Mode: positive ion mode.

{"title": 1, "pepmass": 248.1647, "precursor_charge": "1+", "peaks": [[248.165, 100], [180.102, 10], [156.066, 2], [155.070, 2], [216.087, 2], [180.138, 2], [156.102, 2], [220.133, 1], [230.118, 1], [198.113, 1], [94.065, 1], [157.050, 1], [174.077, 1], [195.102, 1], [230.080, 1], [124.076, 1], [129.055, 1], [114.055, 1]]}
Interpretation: Composition C15H22NO2+; not identified further. RT 1.9 min.

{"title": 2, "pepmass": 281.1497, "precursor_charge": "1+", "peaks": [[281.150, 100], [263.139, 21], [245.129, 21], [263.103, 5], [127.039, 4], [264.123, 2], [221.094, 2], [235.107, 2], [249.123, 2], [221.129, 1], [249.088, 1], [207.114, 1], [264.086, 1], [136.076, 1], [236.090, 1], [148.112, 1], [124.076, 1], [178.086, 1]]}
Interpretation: Composition C14H21N2O4+; not identified further. RT 1.9 min.

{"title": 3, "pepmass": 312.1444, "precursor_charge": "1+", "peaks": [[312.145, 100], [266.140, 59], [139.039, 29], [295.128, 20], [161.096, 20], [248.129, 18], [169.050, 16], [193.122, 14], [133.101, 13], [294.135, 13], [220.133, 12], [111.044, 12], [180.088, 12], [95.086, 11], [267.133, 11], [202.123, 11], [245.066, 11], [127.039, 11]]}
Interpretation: C15H22NO6+; most likely C15H21NO6 as [M+H]+. No structure assigned. RT 1.8 min.
Structure candidates for C15H21NO6 [M+H]+, most likely first: Domoic acid, CC(=CC=CC(C)C(=O)O)C1CNC(C(=O)O)C1CC(=O)O: 0.14; not listed: 0.86

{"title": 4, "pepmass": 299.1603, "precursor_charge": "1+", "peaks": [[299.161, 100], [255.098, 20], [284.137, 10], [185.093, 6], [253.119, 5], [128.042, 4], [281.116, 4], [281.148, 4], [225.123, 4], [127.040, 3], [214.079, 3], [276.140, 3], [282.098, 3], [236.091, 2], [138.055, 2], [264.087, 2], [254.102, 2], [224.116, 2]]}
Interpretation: C14H23N2O5+; most likely C14H22N2O5 as [M+H]+. No structure assigned. RT 1.8 min.

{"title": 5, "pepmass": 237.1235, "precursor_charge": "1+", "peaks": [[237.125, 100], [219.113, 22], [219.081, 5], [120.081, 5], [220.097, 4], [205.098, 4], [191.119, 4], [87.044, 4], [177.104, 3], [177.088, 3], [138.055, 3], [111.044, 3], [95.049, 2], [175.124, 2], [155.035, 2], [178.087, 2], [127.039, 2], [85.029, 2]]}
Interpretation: Composition C12H17N2O3+; not identified further. RT 1.8 min.

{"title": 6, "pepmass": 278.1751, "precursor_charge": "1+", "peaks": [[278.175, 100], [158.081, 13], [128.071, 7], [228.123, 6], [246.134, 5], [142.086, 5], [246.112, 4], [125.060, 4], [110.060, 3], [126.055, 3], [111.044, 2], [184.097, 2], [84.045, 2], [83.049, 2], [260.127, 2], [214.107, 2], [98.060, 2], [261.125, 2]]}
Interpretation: Composition C16H24NO3+; not identified further. RT 2.0 min.

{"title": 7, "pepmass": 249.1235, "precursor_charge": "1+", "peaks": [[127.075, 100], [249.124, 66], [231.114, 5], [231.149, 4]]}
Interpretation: Composition C13H17N2O3+; not identified further. RT 2.0 min.

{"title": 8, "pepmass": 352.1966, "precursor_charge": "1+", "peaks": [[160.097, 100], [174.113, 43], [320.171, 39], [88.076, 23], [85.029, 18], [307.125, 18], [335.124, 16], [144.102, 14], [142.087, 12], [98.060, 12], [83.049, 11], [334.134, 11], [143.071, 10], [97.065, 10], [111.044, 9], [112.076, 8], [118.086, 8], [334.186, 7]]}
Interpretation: Composition C15H30NO8+; not identified further. Class: Organooxygen compounds. RT 2.2 min.

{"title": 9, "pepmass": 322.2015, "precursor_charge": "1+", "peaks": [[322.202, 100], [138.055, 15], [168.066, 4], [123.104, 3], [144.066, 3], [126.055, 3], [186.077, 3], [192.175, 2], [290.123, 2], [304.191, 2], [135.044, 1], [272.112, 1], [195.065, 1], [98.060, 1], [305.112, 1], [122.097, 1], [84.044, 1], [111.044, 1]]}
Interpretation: Composition C18H28NO4+; not identified further. RT 1.8 min.

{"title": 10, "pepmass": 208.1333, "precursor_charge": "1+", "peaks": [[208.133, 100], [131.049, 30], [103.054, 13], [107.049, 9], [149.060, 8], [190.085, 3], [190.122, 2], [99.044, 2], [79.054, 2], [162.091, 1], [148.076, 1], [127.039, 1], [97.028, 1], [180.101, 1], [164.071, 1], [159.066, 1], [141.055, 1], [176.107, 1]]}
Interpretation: Composition C12H18NO2+; not identified further. RT 2.0 min.

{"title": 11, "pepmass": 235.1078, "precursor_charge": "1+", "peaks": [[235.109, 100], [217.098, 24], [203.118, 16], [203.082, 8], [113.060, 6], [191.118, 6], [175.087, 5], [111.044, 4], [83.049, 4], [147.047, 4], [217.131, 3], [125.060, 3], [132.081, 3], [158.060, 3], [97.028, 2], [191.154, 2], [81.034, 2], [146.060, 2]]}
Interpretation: Composition C12H15N2O3+; not identified further. RT 2.0 min.

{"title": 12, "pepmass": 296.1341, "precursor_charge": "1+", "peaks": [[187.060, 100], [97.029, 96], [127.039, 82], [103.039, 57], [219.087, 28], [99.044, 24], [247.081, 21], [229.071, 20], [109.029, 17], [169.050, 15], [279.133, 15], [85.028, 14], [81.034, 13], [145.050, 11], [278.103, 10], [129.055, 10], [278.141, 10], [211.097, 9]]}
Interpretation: C11H22NO8+; most likely C11H18O8 as [M+NH4]+. No structure assigned. RT 1.7 min.

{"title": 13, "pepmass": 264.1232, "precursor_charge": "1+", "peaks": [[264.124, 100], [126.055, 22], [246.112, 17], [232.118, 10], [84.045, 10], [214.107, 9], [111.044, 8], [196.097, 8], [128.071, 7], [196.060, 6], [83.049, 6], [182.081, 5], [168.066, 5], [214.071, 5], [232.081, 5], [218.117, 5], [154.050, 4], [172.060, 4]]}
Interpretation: Composition C14H18NO4+; not identified further. RT 1.8 min.

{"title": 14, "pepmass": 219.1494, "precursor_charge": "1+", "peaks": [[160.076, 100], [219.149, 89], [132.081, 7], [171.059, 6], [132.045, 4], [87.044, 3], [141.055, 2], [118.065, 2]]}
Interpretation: Composition C13H19N2O+; not identified further. RT 2.0 min.
Structure candidates, most likely first: Cinobufotenine, C[N+](C)(C)CCc1c[nH]c2ccc(O)cc12 as [M]+: 0.18; N-despropyl ropinirole, CCCNCCc1cccc2c1CC(=O)N2 as [M+H]+: 0.03; not listed: 0.79

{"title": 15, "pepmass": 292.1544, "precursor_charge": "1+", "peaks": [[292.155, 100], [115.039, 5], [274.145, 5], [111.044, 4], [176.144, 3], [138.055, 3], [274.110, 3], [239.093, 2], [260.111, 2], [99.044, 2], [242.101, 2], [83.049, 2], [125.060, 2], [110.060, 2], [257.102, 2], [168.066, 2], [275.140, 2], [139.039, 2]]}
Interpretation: Composition C16H22NO4+; not identified further. RT 2.1 min.

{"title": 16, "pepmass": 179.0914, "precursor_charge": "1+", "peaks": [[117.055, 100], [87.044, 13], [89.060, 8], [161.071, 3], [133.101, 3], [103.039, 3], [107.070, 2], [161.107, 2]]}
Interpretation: C7H15O5+; most likely C7H14O5 as [M+H]+. No structure assigned. RT 2.1 min.
Structure candidates for C7H14O5 [M+H]+, most likely first: 2-(2-hydroxyethoxy)ethyl 2-methoxyacetate, COCC(=O)OCCOCCO: 0.17; not listed: 0.83

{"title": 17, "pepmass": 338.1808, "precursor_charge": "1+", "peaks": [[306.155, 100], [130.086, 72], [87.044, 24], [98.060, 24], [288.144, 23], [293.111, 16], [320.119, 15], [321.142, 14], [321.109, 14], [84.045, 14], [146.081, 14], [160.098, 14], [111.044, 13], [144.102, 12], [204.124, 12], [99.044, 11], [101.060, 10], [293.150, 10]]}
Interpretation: C14H28NO8+; most likely C14H27NO8 as [M+H]+. No structure assigned. Class: Organooxygen compounds. RT 1.8 min.

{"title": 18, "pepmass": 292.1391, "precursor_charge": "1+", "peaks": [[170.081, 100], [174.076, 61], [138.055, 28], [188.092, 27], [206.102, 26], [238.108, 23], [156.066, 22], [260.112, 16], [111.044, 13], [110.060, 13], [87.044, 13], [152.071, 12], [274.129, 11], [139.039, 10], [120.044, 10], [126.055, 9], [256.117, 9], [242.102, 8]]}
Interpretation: Best ion formula, uncertain: C12H22NO7+. RT 1.9 min.

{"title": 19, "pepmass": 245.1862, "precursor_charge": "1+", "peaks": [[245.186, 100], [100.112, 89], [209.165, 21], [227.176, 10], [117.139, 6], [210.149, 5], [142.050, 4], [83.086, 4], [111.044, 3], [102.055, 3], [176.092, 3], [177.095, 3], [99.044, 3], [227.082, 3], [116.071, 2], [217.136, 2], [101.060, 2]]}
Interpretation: C12H25N2O3+; most likely C12H24N2O3 as [M+H]+. No structure assigned. RT 1.9 min.
Structure candidates for C12H24N2O3 [M+H]+, most likely first: 6-(6-aminohexylamino)-6-oxohexanoic acid, NCCCCCCNC(=O)CCCCC(=O)O (in silico): 0.22; not listed: 0.78

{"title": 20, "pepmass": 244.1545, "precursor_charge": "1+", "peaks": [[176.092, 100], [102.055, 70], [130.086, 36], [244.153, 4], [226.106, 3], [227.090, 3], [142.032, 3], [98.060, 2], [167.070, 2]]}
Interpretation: Composition C12H22NO4+; not identified further. Class: Carboxylic acids and derivatives. RT 2.2 min.

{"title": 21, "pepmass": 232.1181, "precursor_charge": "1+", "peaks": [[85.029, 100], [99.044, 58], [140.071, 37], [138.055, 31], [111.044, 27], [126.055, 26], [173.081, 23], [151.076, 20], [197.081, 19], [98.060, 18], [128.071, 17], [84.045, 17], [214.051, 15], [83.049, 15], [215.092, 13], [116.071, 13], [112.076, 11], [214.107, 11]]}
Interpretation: Composition C10H18NO5+; not identified further. RT 2.0 min.

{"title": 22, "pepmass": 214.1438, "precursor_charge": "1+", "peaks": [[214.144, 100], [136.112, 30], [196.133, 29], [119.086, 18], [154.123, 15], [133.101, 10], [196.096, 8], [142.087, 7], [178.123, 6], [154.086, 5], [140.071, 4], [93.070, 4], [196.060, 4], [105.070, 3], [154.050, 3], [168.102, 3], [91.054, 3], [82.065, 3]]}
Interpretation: Composition C11H20NO3+; not identified further. RT 2.2 min.

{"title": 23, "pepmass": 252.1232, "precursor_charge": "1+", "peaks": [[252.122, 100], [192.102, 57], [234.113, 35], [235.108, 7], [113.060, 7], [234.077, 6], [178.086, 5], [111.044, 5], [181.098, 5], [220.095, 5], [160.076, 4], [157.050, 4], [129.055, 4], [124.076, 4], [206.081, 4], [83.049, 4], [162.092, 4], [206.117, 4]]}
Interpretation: Composition C13H18NO4+; not identified further. RT 2.1 min.

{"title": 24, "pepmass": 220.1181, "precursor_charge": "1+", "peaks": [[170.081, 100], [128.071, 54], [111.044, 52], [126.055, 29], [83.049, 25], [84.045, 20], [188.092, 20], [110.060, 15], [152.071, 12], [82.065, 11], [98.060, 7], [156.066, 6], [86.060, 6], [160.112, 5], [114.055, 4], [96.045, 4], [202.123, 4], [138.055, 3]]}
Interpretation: C9H18NO5+; most likely C9H17NO5 as [M+H]+. No structure assigned. Class: Organooxygen compounds. RT 1.7 min.

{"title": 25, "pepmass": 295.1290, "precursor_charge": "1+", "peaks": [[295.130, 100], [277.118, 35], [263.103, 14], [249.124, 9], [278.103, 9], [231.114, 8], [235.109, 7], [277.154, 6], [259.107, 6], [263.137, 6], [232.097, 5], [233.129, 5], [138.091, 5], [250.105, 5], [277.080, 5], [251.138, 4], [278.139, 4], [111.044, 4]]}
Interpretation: Composition C14H19N2O5+; not identified further. RT 2.1 min.

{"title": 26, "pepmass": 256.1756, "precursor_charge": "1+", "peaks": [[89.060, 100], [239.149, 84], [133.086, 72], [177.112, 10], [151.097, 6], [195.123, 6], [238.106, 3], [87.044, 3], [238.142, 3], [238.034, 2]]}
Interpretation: pentaethylene glycol, OCCOCCOCCOCCOCCO; C10H22O6, [M+NH4]+. No standard was run. RT 1.9 min.
Structure candidates for C10H22O6 [M+NH4]+, most likely first: pentaethylene glycol, OCCOCCOCCOCCOCCO: 0.91; not listed: 0.09

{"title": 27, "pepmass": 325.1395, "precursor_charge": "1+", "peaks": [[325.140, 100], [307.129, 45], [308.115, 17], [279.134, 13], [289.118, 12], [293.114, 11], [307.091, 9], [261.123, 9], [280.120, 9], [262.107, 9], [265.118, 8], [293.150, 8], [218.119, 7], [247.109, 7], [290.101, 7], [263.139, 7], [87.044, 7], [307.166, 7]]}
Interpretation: Composition C15H21N2O6+; not identified further. RT 2.1 min.

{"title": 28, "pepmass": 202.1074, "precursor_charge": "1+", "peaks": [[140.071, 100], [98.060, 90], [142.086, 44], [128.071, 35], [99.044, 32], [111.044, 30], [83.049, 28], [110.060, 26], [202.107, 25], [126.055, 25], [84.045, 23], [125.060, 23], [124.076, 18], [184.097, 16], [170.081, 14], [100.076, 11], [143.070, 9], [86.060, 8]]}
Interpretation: Composition C9H16NO4+; not identified further. Possibly formed in the source. RT 1.8 min.

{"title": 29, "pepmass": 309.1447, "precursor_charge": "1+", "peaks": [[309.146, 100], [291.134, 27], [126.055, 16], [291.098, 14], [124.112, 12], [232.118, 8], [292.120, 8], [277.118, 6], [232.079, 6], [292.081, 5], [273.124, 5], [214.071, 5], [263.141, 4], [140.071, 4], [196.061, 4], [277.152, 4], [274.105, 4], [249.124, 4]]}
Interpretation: Composition C15H21N2O5+; not identified further. RT 1.9 min.

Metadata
Source given for the study: Ocean Environmental Samples
MS platform: Q Exactive
Method: Q Exactive
Setting: ocean, CCE P2107 cruise
Dataset: 220420 CCEP2107JA EnvMetabOrbi
Accession: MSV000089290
